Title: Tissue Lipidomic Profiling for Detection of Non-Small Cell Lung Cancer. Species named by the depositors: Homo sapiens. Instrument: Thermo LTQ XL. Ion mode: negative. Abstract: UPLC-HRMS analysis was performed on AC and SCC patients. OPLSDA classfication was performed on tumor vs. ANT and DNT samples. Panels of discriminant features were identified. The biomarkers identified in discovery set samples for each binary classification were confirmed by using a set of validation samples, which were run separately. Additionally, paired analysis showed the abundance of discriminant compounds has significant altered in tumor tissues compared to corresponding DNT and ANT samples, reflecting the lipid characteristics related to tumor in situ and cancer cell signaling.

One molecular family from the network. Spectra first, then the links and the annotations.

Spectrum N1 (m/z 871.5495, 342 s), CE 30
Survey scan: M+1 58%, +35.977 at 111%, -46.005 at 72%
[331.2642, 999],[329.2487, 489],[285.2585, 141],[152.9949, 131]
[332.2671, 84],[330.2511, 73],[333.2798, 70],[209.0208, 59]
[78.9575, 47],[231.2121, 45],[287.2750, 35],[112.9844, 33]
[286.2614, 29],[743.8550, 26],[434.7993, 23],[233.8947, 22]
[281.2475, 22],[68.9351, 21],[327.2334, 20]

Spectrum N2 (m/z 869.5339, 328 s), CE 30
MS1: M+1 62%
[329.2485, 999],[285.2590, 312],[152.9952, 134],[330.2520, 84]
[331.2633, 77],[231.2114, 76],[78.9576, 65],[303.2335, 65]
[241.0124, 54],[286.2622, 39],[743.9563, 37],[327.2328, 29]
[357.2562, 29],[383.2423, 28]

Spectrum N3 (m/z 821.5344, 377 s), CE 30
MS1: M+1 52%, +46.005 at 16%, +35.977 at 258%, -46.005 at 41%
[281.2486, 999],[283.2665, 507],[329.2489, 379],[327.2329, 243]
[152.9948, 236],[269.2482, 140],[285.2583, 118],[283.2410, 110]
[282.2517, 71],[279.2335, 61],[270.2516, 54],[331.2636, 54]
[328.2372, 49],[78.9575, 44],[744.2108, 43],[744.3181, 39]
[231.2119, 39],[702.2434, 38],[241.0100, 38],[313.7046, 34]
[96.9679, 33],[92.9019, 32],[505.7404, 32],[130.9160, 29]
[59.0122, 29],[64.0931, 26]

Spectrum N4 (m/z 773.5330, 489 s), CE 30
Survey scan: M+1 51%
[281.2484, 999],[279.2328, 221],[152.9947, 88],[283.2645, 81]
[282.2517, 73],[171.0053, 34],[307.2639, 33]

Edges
N3 vs N4: delta m/z 48.0015, +C4
N1 vs N3: delta m/z 50.0151, +C4H2
N2 vs N3: delta m/z 47.9994, +C4

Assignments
N4: phosphatidylglycerol (or its isomer BMP); PG 18:1_18:1; C42H79O10P; [M-H]-.
N3: [M-H]- of PG 18:1_22:5, C46H79O10P (rule-based lipid annotation).
N1: [M-H]- of PG 22:4_22:5, C50H81O10P (rule-based lipid annotation).
N2: Lipid: PG 22:5_22:5 (C50H79O10P, [M-H]-).
